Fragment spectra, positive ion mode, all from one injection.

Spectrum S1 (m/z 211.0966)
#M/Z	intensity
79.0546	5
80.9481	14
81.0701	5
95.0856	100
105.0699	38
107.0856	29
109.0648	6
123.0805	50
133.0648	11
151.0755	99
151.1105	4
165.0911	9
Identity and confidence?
The ion is C11H15O4+. Observed at 3.2 min.
Assigned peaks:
  79.0546 C6H7+
  81.0701 C6H9+
  95.0856 C7H11+
  105.0699 C8H9+
  107.0856 C8H11+
  109.0648 C7H9O+
  123.0805 C8H11O+ (loss of C3H4O3)
  133.0648 C9H9O+ (loss of C2H6O3)
  151.0755 C9H11O2+ (loss of C2H4O2)
  165.0911 C10H13O2+ (loss of CH2O2)

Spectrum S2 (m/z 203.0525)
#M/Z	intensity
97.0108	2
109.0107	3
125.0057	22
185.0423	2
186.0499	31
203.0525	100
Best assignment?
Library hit: Diphenylsulfoxide; C12H10OS; [M+H]+; O=S(c1ccccc1)c1ccccc1. Class: Benzene and substituted derivatives. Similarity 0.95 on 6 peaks. Observed at 3.3 min.
Assigned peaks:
  97.0108 C5H5S+
  109.0107 C6H5S+ (loss of C6H6O)
  125.0057 C6H5OS+ (loss of C6H6)
  185.0423 C12H9S+ (loss of H2O)
  186.0499 C12H10S+•
  203.0525 C12H11OS+ precursor

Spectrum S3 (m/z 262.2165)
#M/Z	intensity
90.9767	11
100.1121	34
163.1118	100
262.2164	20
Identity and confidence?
Likely formula C17H27NO ([M+H]+, ion C17H28NO+). Observed at 3.3 min.
Assigned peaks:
  100.1121 C6H14N+
  163.1118 C11H15O+ (loss of C6H13N)
  262.2164 C17H28NO+ precursor
Possible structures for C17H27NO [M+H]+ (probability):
  0.39 4-tert-butyl-2-[(cyclohexylamino)methyl]phenol, CC(C)(C)c1ccc(O)c(CNC2CCCCC2)c1
  0.04 Cc1cc(CNC2CCCCC2)c(O)c(C(C)C)c1 (in silico)
  0.57 none of these

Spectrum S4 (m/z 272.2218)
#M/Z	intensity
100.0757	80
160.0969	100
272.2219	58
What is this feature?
Likely formula C15H29NO3 ([M+H]+, ion C15H30NO3+). Observed at 3.3 min.
Assigned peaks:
  100.0757 C5H10NO+
  160.0969 C7H14NO3+
  272.2219 C15H30NO3+ precursor
Possible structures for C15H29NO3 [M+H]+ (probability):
  0.11 CCCCCCC(C)OC(=O)CCN1CCOCC1 (in silico)
  0.89 none of these

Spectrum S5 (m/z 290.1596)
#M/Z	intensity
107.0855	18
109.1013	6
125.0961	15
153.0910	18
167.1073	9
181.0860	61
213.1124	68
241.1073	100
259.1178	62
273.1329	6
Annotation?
The ion is C13H24NO6+. Observed at 3.3 min.
Assigned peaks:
  107.0855 C8H11+
  109.1013 C8H13+
  125.0961 C8H13O+
  153.0910 C9H13O2+
  167.1073 C10H15O2+
  181.0860 C10H13O3+
  213.1124 C11H17O4+ (loss of C2H7NO2)
  241.1073 C12H17O5+ (loss of CH7NO)
  259.1178 C12H19O6+ (loss of CH5N)
  273.1329 C13H21O6+ (loss of NH3)

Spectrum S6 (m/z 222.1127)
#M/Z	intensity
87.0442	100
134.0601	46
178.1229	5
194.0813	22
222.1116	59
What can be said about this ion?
The ion is C12H16NO3+. Observed at 3.4 min.
Assigned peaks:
  87.0442 C4H7O2+
  134.0601 C8H8NO+ (loss of C4H8O2)
  178.1229 C11H16NO+ (loss of CO2)
  194.0813 C10H12NO3+ (loss of C2H4)
  222.1116 C12H16NO3+ precursor

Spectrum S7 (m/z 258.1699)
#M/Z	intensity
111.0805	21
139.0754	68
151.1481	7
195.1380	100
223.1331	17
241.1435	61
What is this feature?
The ion is C13H24NO4+. Observed at 3.4 min.
Assigned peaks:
  111.0805 C7H11O+
  139.0754 C8H11O2+
  151.1481 C11H19+
  195.1380 C12H19O2+ (loss of CH5NO2)
  223.1331 C13H19O3+ (loss of H2O + NH3)
  241.1435 C13H21O4+ (loss of NH3)

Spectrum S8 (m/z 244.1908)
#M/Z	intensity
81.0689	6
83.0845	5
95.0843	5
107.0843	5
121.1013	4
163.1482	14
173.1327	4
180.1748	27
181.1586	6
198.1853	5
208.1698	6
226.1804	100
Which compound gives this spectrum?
Likely formula C13H25NO3 ([M+H]+, ion C13H26NO3+). Class: Fatty Acyls. Observed at 3.4 min.
Assigned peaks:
  81.0689 C6H9+
  121.1013 C9H13+
  163.1482 C12H19+ (loss of CH7NO3)
  173.1327 C13H17+ (loss of H9NO3)
  180.1748 C12H22N+ (loss of CH2O2 + H2O)
  181.1586 C12H21O+ (loss of CH5NO2)
  198.1853 C12H24NO+ (loss of CH2O2)
  208.1698 C13H22NO+ (loss of 2 H2O)
  226.1804 C13H24NO2+ (loss of H2O)
Possible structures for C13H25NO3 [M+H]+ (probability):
  0.21 13-amino-13-oxotridecanoic acid, NC(=O)CCCCCCCCCCCC(=O)O (in silico)
  0.79 none of these

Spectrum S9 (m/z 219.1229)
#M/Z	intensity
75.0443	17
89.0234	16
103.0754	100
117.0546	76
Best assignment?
Likely formula C10H18O5 ([M+H]+, ion C10H19O5+). Observed at 3.4 min.
Assigned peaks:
  75.0443 C3H7O2+
  89.0234 C3H5O3+
  103.0754 C5H11O2+
  117.0546 C5H9O3+
Possible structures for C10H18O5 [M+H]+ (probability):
  0.08 diethyl 2-ethoxy-2-methylpropanedioate, CCOC(=O)C(C)(OCC)C(=O)OCC
  0.07 ethyl 4,4-diethoxy-2-oxobutanoate, CCOC(=O)C(=O)CC(OCC)OCC
  0.04 ethyl 4,4-diethoxy-3-oxobutanoate, CCOC(=O)CC(=O)C(OCC)OCC
  0.81 none of these

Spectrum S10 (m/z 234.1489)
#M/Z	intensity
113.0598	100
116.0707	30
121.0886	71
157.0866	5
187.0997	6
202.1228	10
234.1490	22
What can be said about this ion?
The ion is C14H20NO2+. Class: Benzene and substituted derivatives. Observed at 3.5 min.
Assigned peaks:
  113.0598 C6H9O2+
  116.0707 C5H10NO2+
  121.0886 C8H11N+•
  202.1228 C13H16NO+ (loss of CH4O)
  234.1490 C14H20NO2+ precursor

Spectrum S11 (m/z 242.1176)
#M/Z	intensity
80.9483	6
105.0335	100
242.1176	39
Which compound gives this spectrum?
The ion is C15H16NO2+. Observed at 3.5 min.
Assigned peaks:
  105.0335 C7H5O+
  242.1176 C15H16NO2+ precursor

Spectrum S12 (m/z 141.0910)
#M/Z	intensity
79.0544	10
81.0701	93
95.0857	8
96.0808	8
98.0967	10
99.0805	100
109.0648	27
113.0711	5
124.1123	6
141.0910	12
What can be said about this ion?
The ion is C8H13O2+. Observed at 3.5 min.
Assigned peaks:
  79.0544 C6H7+ (loss of C2H6O2)
  81.0701 C6H9+ (loss of C2H4O2)
  95.0857 C7H11+ (loss of CH2O2)
  99.0805 C6H11O+ (loss of C2H2O)
  109.0648 C7H9O+ (loss of CH4O)
  141.0910 C8H13O2+ precursor

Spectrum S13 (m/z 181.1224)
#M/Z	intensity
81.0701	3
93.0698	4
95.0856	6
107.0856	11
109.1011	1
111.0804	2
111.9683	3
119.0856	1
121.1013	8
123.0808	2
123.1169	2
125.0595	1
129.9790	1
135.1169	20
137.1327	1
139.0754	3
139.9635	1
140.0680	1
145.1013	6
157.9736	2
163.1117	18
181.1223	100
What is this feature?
Putatively Dihydroactinidiolide (C11H16O2, [M+H]+): C1=C2C(C)(C)CCCC2(C)OC1=O. Belongs to Organoheterocyclic compounds > Benzofurans. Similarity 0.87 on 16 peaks. Observed at 3.5 min.
Assigned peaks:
  81.0701 C6H9+
  93.0698 C7H9+ (loss of C4H8O2)
  95.0856 C7H11+ (loss of C4H6O2)
  107.0856 C8H11+ (loss of C3H6O2)
  109.1011 C8H13+ (loss of C3H4O2)
  119.0856 C9H11+ (loss of C2H6O2)
  121.1013 C9H13+ (loss of C2H4O2)
  123.0808 C8H11O+ (loss of C3H6O)
  125.0595 C7H9O2+ (loss of C4H8)
  135.1169 C10H15+ (loss of CH2O2)
  137.1327 C10H17+ (loss of CO2)
  139.0754 C8H11O2+ (loss of C3H6)
  145.1013 C11H13+ (loss of 2 H2O)
  163.1117 C11H15O+ (loss of H2O)
  181.1223 C11H17O2+ precursor

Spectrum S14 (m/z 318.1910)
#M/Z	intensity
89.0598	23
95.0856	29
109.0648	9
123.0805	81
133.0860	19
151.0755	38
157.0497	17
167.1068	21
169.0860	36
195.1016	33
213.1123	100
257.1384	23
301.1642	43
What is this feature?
Likely formula C15H24O6 ([M+NH4]+, ion C15H28NO6+). Observed at 3.6 min.
Assigned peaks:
  89.0598 C4H9O2+
  95.0856 C7H11+
  109.0648 C7H9O+
  123.0805 C8H11O+
  133.0860 C6H13O3+
  151.0755 C9H11O2+
  157.0497 C7H9O4+
  167.1068 C10H15O2+
  169.0860 C9H13O3+
  213.1123 C11H17O4+
  257.1384 C13H21O5+ (loss of C2H7NO)
  301.1642 C15H25O6+ (loss of NH3)

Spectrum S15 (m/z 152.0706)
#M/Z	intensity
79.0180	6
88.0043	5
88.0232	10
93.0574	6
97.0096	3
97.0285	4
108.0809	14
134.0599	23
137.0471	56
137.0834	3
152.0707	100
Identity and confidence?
The ion is C8H10NO2+. Class: Benzene and substituted derivatives. May be an in-source fragment. Observed at 3.7 min.
Assigned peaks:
  79.0180 C5H3O+ (loss of C3H7NO)
  93.0574 C6H7N+•
  97.0285 C5H5O2+ (loss of C3H5N)
  108.0809 C7H10N+ (loss of CO2)
  134.0599 C8H8NO+ (loss of H2O)
  137.0471 C7H7NO2+•
  152.0707 C8H10NO2+ precursor

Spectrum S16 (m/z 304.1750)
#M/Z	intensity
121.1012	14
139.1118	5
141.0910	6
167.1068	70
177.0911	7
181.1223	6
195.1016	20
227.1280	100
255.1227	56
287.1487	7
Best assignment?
The ion is C14H26NO6+. Observed at 3.7 min.
Assigned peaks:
  121.1012 C9H13+
  139.1118 C9H15O+
  141.0910 C8H13O2+
  167.1068 C10H15O2+
  177.0911 C11H13O2+
  181.1223 C11H17O2+
  195.1016 C11H15O3+
  227.1280 C12H19O4+ (loss of C2H7NO2)
  255.1227 C13H19O5+ (loss of CH7NO)
  287.1487 C14H23O6+ (loss of NH3)

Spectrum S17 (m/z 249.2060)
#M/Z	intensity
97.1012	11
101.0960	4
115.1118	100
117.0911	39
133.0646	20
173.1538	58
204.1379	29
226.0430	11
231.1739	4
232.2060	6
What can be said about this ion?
Likely formula C13H28O4 ([M+H]+, ion C13H29O4+). Class: Organooxygen compounds. Observed at 3.8 min.
Assigned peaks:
  97.1012 C7H13+
  101.0960 C6H13O+
  115.1118 C7H15O+
  117.0911 C6H13O2+
  173.1538 C10H21O2+ (loss of C3H8O2)
Possible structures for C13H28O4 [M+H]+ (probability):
  0.18 Tri(propylene glycol) butyl ether, CCCCOCC(C)OCC(C)OCC(C)O
  0.05 2-[2-(2-butoxypropoxy)propoxy]propan-1-ol, CCCCOC(C)COC(C)COC(C)CO
  0.04 3-[3-(3-butoxypropoxy)propoxy]propan-1-ol, CCCCOCCCOCCCOCCCO
  0.73 none of these

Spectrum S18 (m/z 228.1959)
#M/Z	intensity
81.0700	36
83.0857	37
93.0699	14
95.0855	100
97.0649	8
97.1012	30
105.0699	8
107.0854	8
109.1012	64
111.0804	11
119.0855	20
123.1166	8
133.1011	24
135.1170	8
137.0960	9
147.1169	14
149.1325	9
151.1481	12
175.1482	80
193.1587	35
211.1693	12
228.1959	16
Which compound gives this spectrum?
The ion is C13H26NO2+. Class: Fatty Acyls. Observed at 3.8 min.
Assigned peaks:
  81.0700 C6H9+
  83.0857 C6H11+
  93.0699 C7H9+
  95.0855 C7H11+
  97.0649 C6H9O+
  97.1012 C7H13+
  105.0699 C8H9+
  107.0854 C8H11+
  109.1012 C8H13+
  111.0804 C7H11O+
  119.0855 C9H11+
  123.1166 C9H15+
  133.1011 C10H13+ (loss of C3H13NO2)
  135.1170 C10H15+ (loss of C3H11NO2)
  147.1169 C11H15+ (loss of C2H11NO2)
  149.1325 C11H17+ (loss of C2H9NO2)
  151.1481 C11H19+ (loss of C2H7NO2)
  175.1482 C13H19+ (loss of 2 H2O + NH3)
  193.1587 C13H21O+ (loss of H2O + NH3)
  211.1693 C13H23O2+ (loss of NH3)
  228.1959 C13H26NO2+ precursor

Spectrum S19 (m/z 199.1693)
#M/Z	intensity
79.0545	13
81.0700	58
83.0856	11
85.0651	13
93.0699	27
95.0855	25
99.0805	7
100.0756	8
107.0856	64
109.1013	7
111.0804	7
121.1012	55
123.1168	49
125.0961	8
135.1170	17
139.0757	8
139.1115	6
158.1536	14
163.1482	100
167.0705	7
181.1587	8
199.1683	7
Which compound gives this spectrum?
The ion is C12H23O2+. Observed at 3.9 min.
Assigned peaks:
  79.0545 C6H7+
  81.0700 C6H9+
  83.0856 C6H11+
  85.0651 C5H9O+
  93.0699 C7H9+
  95.0855 C7H11+
  99.0805 C6H11O+
  107.0856 C8H11+ (loss of C4H12O2)
  109.1013 C8H13+ (loss of C4H10O2)
  111.0804 C7H11O+ (loss of C5H12O)
  121.1012 C9H13+ (loss of C3H10O2)
  123.1168 C9H15+ (loss of C3H8O2)
  125.0961 C8H13O+ (loss of C4H10O)
  135.1170 C10H15+ (loss of C2H8O2)
  139.1115 C9H15O+ (loss of C3H8O)
  163.1482 C12H19+ (loss of 2 H2O)
  181.1587 C12H21O+ (loss of H2O)
  199.1683 C12H23O2+ precursor

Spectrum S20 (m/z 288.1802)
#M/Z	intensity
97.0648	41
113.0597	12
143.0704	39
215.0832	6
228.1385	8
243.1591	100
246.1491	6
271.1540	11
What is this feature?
The ion is C14H26NO5+. Observed at 3.9 min.
Assigned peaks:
  97.0648 C6H9O+
  113.0597 C6H9O2+
  143.0704 C7H11O3+
  243.1591 C13H23O4+ (loss of CH3NO)
  271.1540 C14H23O5+ (loss of NH3)

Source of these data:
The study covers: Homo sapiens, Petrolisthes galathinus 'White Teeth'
Instrument: Q Exactive
Method: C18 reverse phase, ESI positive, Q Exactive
Extract: methanol-water (1:1)
Project: phase2 1000 teeth
